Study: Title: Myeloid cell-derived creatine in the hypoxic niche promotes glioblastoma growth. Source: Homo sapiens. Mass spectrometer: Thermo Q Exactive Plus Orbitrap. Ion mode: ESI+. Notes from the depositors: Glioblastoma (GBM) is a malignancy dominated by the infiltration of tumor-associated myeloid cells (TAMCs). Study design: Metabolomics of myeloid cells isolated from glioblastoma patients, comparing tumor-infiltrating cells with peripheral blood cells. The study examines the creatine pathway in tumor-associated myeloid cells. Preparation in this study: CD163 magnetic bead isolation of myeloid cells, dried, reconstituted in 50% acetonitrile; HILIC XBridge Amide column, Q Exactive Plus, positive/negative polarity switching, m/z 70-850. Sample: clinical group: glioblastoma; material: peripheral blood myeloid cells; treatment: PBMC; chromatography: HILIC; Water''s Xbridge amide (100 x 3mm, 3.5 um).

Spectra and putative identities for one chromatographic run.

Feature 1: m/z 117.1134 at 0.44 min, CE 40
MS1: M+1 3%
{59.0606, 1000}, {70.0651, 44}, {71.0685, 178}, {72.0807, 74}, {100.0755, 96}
Composition C4H13N4+; not identified further. Class: Organonitrogen compounds. Confidence 1.00.

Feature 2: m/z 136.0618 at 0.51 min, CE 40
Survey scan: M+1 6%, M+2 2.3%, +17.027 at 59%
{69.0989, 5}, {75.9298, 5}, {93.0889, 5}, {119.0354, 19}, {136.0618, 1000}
Composition C5H6N5+; not identified further. Confidence 1.00.

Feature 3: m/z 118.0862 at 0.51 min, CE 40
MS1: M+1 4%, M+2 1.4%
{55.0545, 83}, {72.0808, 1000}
Composition C5H12NO2+; not identified further. Confidence 1.00.

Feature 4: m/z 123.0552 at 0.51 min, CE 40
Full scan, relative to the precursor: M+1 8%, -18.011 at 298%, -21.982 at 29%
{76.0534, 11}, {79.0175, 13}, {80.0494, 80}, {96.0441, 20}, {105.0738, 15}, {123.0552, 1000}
C6H7N2O+; most likely C6H6N2O as [M+H]+. No structure assigned. Confidence 0.96.
Chance of each structure for C6H6N2O [M+H]+: 0.30 Nicotinamide, NC(=O)c1cccnc1; 0.30 Isonicotinamide, NC(=O)c1ccncc1; 0.40 none of these

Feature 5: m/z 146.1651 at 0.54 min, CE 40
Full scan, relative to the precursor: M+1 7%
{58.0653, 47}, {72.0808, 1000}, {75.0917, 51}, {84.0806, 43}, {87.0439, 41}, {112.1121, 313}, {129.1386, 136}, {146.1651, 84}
Putatively spermidine (C7H19N3, [M+H]+): C(CCN)NCCCCN Stereochemistry is not determined.

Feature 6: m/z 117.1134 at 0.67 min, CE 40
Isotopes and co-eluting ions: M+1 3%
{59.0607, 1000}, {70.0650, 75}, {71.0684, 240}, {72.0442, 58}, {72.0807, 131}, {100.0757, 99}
Composition C4H13N4+; not identified further. Confidence 1.00.

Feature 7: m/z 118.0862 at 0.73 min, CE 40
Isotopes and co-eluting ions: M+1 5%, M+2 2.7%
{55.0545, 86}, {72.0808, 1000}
Composition C5H12NO2+; not identified further. Class: Carboxylic acids and derivatives. Confidence 1.00.

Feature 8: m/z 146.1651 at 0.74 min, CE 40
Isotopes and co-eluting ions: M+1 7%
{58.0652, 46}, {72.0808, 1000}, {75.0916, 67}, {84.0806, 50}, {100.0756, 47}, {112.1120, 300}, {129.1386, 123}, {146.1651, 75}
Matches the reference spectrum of spermidine. Formula C7H19N3, ion [M+H]+, structure C(CCN)NCCCCN. No standard was run, so an isomer is possible.

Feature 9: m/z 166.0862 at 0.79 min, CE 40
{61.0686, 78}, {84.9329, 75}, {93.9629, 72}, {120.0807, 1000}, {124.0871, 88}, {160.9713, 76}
C9H12NO2+; most likely C9H11NO2 as [M+H]+. No structure assigned. Confidence 0.98.
Chance of each structure for C9H11NO2 [M+H]+: 0.21 Phenylalanine, NC(Cc1ccccc1)C(=O)O; 0.79 none of these

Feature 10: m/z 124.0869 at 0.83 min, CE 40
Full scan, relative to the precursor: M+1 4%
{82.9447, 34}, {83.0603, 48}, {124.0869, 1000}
Composition C6H10N3+; not identified further. This ion alone may not settle the call. Confidence 0.97.

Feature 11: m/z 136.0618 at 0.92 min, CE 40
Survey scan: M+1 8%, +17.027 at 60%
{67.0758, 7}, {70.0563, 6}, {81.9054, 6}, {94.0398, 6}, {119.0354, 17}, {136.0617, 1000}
Composition C5H6N5+; not identified further. Confidence 1.00.

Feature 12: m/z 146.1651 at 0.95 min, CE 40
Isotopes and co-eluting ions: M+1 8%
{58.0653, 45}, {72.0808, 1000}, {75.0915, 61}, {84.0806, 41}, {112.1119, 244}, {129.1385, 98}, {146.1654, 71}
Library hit: spermidine; C7H19N3; [M+H]+; NCCCCNCCCN.

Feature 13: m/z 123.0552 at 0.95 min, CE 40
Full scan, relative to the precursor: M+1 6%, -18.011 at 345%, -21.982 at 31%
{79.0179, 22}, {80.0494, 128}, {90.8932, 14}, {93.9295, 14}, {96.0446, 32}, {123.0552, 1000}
C6H7N2O+; most likely C6H6N2O as [M+H]+. No structure assigned. Confidence 0.93.
Chance of each structure for C6H6N2O [M+H]+: 0.30 Nicotinamide, NC(=O)c1cccnc1; 0.30 Isonicotinamide, NC(=O)c1ccncc1; 0.40 none of these

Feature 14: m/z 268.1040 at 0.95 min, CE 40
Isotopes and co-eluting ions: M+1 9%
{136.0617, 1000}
Composition C10H14N5O4+; not identified further. Confidence 0.95.
Chance of each structure for C10H13N5O4 [M+H]+: 0.18 2-(hydroxymethyl)-5-(2-imino-1H-purin-9-yl)oxolane-3,4-diol, N=c1nc2c(c[nH]1)ncn2C1OC(CO)C(O)C1O; 0.08 Adenosine, Nc1ncnc2c1ncn2C1OC(CO)C(O)C1O; 0.07 2-(6-aminopurin-9-yl)oxane-3,4,5-triol, Nc1ncnc2c1ncn2C1OCC(O)C(O)C1O; 0.04 Nc1nncc2c1ncn2C1OC(CO)C(O)C1O; 0.63 none of these

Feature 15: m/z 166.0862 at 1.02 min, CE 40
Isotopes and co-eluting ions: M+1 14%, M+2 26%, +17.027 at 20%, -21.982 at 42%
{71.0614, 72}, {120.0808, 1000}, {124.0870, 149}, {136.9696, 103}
C9H12NO2+; most likely C9H11NO2 as [M+H]+. No structure assigned. Confidence 0.95.
Chance of each structure for C9H11NO2 [M+H]+: 0.30 Phenylalanine, NC(Cc1ccccc1)C(=O)O; 0.70 none of these

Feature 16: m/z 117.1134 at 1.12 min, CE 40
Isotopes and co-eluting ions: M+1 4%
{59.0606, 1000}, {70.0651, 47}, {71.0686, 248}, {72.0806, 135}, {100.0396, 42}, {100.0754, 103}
Composition C4H13N4+; not identified further. Class: Organonitrogen compounds. Confidence 1.00.

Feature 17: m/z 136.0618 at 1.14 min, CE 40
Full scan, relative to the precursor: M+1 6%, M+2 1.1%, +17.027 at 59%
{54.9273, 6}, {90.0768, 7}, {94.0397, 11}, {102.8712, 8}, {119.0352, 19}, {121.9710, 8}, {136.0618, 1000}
Composition C5H6N5+; not identified further. Class: Imidazopyrimidines. May be an in-source fragment. Confidence 1.00.

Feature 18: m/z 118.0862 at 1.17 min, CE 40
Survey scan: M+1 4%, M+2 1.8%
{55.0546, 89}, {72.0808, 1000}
Composition C5H12NO2+; not identified further. Class: Carboxylic acids and derivatives. Confidence 1.00.

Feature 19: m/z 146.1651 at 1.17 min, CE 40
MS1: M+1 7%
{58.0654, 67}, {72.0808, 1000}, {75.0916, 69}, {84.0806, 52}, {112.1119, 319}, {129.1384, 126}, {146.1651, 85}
Neutral formula C7H19N3 ([M+H]+); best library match spermidine, SMILES NCCCCNCCCN. Stereochemistry is not determined.

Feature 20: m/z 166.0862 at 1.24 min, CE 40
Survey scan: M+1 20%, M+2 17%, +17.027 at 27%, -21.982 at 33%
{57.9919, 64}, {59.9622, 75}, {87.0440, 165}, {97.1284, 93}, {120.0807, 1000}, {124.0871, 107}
C9H12NO2+; most likely C9H11NO2 as [M+H]+. No structure assigned. Confidence 0.97.
Chance of each structure for C9H11NO2 [M+H]+: 0.18 Atrolactamide, CC(O)(C(N)=O)c1ccccc1; 0.82 none of these

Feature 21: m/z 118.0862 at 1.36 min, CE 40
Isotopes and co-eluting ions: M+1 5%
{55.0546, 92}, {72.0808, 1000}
Composition C5H12NO2+; not identified further. Class: Carboxylic acids and derivatives. Confidence 1.00.

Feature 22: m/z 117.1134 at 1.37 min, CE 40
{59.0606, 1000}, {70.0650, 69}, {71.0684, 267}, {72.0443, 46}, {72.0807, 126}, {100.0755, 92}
Composition C4H13N4+; not identified further. Class: Organonitrogen compounds. Confidence 1.00.
